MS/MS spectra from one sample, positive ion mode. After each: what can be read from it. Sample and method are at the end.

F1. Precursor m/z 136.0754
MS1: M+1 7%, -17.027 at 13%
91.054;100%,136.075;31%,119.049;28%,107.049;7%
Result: Composition C8H10NO+; not identified further. May be an in-source fragment. Estimated probability 1.00. RT 7.6 min. Collision energy 50.
Annotated peaks: 91.054 C7H7+; 107.049 C7H7O+; 119.049 C8H7O+; 136.075 C8H10NO+ precursor

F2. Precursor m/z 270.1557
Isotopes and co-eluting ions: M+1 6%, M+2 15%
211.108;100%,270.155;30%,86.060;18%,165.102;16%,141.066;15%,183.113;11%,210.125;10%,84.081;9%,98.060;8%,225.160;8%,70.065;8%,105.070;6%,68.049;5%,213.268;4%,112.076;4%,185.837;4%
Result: Likely formula C11H19N5O3 ([M+H]+, ion C11H20N5O3+). Estimated probability 0.95. RT 7.6 min. Collision energy 50.
Annotated peaks: 68.049 C4H6N+; 70.065 C4H8N+; 84.081 C5H10N+; 86.060 C4H8NO+; 98.060 C5H8NO+; 105.070 C8H9+; 141.066 C6H9N2O2+; 165.102 C9H13N2O+; 183.113 C9H15N2O2+; 211.108 C10H15N2O3+; 270.155 C11H20N5O3+ precursor
Chance of each structure for C11H19N5O3 [M+H]+: N=C(N)NCCCC1NC(=O)C2CC(O)CN2C1=O (in silico) (20%); none of these (80%)

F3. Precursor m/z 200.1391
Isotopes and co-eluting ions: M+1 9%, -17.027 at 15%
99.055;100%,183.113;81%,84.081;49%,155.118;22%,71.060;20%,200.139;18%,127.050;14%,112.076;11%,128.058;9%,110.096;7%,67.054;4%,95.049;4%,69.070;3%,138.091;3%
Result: Composition C9H18N3O2+; not identified further. Estimated probability 0.99. RT 7.5 min. Collision energy 50.
Annotated peaks: 67.054 C5H7+; 71.060 C3H7N2+; 84.081 C5H10N+; 99.055 C4H7N2O+; 110.096 C7H12N+; 112.076 C6H10NO+; 127.050 C5H7N2O2+; 155.118 C8H15N2O+; 183.113 C9H15N2O2+; 200.139 C9H18N3O2+ precursor
Chance of each structure for C9H17N3O2 [M+H]+: 3-(4-aminobutyl)-6-methylpiperazine-2,5-dione, CC1NC(=O)C(CCCCN)NC1=O (27%); none of these (73%)

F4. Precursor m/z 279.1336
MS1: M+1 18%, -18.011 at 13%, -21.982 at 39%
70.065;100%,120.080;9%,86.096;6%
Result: Best ion formula, uncertain: C14H19N2O4+. Class: Carboxylic acids and derivatives. Estimated probability 0.82. RT 7.5 min. Collision energy 50.
Annotated peaks: 70.065 C4H8N+; 86.096 C5H12N+; 120.080 C8H10N+
Chance of each structure for C14H18N2O4 [M+H]+: prolyltyrosine, O=C(O)C(Cc1ccc(O)cc1)NC(=O)C1CCCN1 (44%); none of these (56%)

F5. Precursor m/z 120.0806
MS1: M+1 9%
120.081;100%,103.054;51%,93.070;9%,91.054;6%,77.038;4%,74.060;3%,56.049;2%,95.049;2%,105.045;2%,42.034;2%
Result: Composition C8H10N+; not identified further. May be an in-source fragment. Estimated probability 1.00. RT 7.6 min. Collision energy 50.
Annotated peaks: 56.049 C3H6N+; 77.038 C6H5+; 91.054 C7H7+; 93.070 C7H9+; 103.054 C8H7+; 120.081 C8H10N+ precursor

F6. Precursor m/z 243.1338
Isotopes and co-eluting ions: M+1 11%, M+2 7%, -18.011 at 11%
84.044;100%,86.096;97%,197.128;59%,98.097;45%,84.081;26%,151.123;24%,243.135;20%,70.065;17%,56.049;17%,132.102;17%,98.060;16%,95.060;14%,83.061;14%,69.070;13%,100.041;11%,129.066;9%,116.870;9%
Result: Composition C11H19N2O4+; not identified further. Estimated probability 1.00. RT 7.5 min. Collision energy 50.
Annotated peaks: 56.049 C3H6N+; 69.070 C5H9+; 70.065 C4H8N+; 83.061 C4H7N2+; 84.044 C4H6NO+; 84.081 C5H10N+; 86.096 C5H12N+; 95.060 C5H7N2+; 98.060 C5H8NO+; 98.097 C6H12N+; 129.066 C5H9N2O2+; 132.102 C6H14NO2+; 151.123 C9H15N2+; 197.128 C10H17N2O2+; 243.135 C11H19N2O4+ precursor

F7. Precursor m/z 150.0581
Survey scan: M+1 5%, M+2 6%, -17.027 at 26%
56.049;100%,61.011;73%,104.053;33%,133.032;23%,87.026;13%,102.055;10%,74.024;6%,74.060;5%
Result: C5H11NO2S, seen as [M+H]+. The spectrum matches Methionine, CSCCC(N)C(=O)O (MSI level 2). RT 7.5 min. Collision energy 50.
Annotated peaks: 56.049 C3H6N+; 61.011 C2H5S+; 74.024 C2H4NO2+; 74.060 C3H8NO+; 87.026 C4H7S+; 102.055 C4H8NO2+; 104.053 C4H10NS+; 133.032 C5H9O2S+

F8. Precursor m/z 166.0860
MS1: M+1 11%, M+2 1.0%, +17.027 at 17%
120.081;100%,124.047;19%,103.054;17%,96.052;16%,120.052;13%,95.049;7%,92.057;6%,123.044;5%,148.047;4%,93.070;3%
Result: Composition C9H12NO2+; not identified further. Estimated probability 1.00. RT 7.5 min. Collision energy 50.
Annotated peaks: 95.049 C6H7O+; 103.054 C8H7+; 120.081 C8H10N+; 123.044 C7H7O2+

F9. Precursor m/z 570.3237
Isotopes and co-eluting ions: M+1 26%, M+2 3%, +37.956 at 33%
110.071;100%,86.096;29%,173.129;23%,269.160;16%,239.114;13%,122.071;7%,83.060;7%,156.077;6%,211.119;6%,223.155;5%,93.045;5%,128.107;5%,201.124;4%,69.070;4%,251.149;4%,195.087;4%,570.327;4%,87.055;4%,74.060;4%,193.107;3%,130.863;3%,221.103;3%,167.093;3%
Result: Composition C25H44N7O8+; not identified further. Class: Carboxylic acids and derivatives. Estimated probability 1.00. RT 7.6 min. Collision energy 50.
Annotated peaks: 69.070 C5H9+; 83.060 C4H7N2+; 86.096 C5H12N+; 93.045 C5H5N2+; 110.071 C5H8N3+; 122.071 C6H8N3+; 128.107 C7H14NO+; 156.077 C6H10N3O2+; 173.129 C8H17N2O2+; 201.124 C9H17N2O3+; 211.119 C9H15N4O2+; 223.155 C11H19N4O+; 239.114 C10H15N4O3+; 570.327 C25H44N7O8+ precursor

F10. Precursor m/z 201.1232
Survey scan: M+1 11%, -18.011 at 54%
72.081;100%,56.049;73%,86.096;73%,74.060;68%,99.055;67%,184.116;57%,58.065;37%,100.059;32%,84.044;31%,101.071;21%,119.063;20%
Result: Composition C9H17N2O3+; not identified further. Estimated probability 0.99. RT 7.6 min. Collision energy 50.
Annotated peaks: 56.049 C3H6N+; 58.065 C3H8N+; 72.081 C4H10N+; 74.060 C3H8NO+; 84.044 C4H6NO+; 86.096 C5H12N+; 99.055 C4H7N2O+; 101.071 C4H9N2O+

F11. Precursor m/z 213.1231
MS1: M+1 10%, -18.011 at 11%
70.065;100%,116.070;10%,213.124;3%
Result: Likely formula C10H16N2O3 ([M+H]+, ion C10H17N2O3+). Estimated probability 0.99. RT 7.6 min. Collision energy 50.
Annotated peaks: 70.065 C4H8N+; 116.070 C5H10NO2+; 213.124 C10H17N2O3+ precursor
Chance of each structure for C10H16N2O3 [M+H]+: Pro-Pro, O=C(O)C1CCCN1C(=O)C1CCCN1 (35%); none of these (65%)

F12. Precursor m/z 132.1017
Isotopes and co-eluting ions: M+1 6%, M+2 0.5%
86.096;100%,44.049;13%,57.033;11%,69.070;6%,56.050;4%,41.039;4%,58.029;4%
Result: Composition C6H14NO2+; not identified further. Estimated probability 1.00. RT 7.6 min. Collision energy 50.
Annotated peaks: 44.049 C2H6N+; 57.033 C3H5O+; 69.070 C5H9+; 86.096 C5H12N+

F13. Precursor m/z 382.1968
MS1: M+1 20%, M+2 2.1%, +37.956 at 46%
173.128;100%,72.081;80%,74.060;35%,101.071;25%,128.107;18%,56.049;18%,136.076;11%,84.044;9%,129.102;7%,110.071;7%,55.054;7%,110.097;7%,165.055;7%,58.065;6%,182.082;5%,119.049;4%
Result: Likely formula C18H27N3O6 ([M+H]+, ion C18H28N3O6+). Estimated probability 1.00. RT 7.6 min. Collision energy 50.
Annotated peaks: 55.054 C4H7+; 56.049 C3H6N+; 58.065 C3H8N+; 72.081 C4H10N+; 74.060 C3H8NO+; 84.044 C4H6NO+; 101.071 C4H9N2O+; 110.071 C5H8N3+; 110.097 C7H12N+; 119.049 C8H7O+; 128.107 C7H14NO+; 129.102 C6H13N2O+; 136.076 C8H10NO+; 165.055 C9H9O3+; 173.128 C8H17N2O2+
Chance of each structure for C18H27N3O6 [M+H]+: Thr-Val-Tyr, CC(C)C(NC(=O)C(N)C(C)O)C(=O)NC(Cc1ccc(O)cc1)C(=O)O (50%); Val-Thr-Tyr, CC(C)C(N)C(=O)NC(C(=O)NC(Cc1ccc(O)cc1)C(=O)O)C(C)O (4%); none of these (46%)

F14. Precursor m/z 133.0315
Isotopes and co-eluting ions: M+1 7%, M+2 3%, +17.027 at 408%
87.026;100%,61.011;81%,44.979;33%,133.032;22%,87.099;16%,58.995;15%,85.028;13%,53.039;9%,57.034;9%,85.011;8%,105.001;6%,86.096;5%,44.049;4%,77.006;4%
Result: Composition C5H9O2S+; not identified further. Estimated probability 1.00. RT 7.6 min. Collision energy 50.
Annotated peaks: 44.979 CHS+; 53.039 C4H5+; 57.034 C3H5O+; 58.995 C2H3S+; 61.011 C2H5S+; 77.006 C2H5OS+; 85.011 C4H5S+; 85.028 C4H5O2+; 87.026 C4H7S+; 105.001 C3H5O2S+; 133.032 C5H9O2S+ precursor

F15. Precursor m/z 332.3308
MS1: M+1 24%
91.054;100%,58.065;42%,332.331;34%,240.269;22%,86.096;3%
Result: Benzyl-dimethyl-tetradecylammonium, CCCCCCCCCCCCCC[N+](C)(C)Cc1ccccc1 or a close isomer (C23H42N, [M]+). Estimated probability 0.96. RT 7.6 min. Collision energy 50.
Annotated peaks: 58.065 C3H8N+; 91.054 C7H7+; 240.269 C16H34N+; 332.331 C23H42N+ precursor
Chance of each structure for C23H42N [M]+: Benzyl-dimethyl-tetradecylammonium, CCCCCCCCCCCCCC[N+](C)(C)Cc1ccccc1 (96%); none of these (4%)

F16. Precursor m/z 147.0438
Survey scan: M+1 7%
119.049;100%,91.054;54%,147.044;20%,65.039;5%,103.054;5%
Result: Composition C9H7O2+; not identified further. May be an in-source fragment. Estimated probability 1.00. RT 7.5 min. Collision energy 50.
Annotated peaks: 65.039 C5H5+; 91.054 C7H7+; 103.054 C8H7+; 119.049 C8H7O+; 147.044 C9H7O2+ precursor

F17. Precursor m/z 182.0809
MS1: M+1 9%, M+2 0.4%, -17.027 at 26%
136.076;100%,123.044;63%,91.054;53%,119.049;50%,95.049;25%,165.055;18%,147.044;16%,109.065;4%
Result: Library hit: Tyrosine; C9H11NO3; [M+H]+; c1(CC(N)C(=O)O)ccc(O)cc1. No standard was run, so an isomer is possible. RT 7.6 min. Collision energy 50.
Annotated peaks: 91.054 C7H7+; 95.049 C6H7O+; 109.065 C7H9O+; 119.049 C8H7O+; 123.044 C7H7O2+; 136.076 C8H10NO+; 147.044 C9H7O2+; 165.055 C9H9O3+

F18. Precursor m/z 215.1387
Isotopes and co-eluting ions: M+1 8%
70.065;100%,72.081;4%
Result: [M+H]+, C10H18N2O3, CC(C)C(NC(=O)C1CCCN1)C(=O)O, H-Pro-Val-OH [level 2]. RT 7.6 min. Collision energy 50.
Annotated peaks: 70.065 C4H8N+ pyrrolinium (proline/pyrrolidine immonium); 72.081 C4H10N+ valine immonium

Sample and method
Organism: Escherichia coli
Instrument: Thermo Orbitrap Exploris 240
Strain: clinical isolate
Time: 0 h
Material: culture supernatant
Dose: 4x MIC
Study: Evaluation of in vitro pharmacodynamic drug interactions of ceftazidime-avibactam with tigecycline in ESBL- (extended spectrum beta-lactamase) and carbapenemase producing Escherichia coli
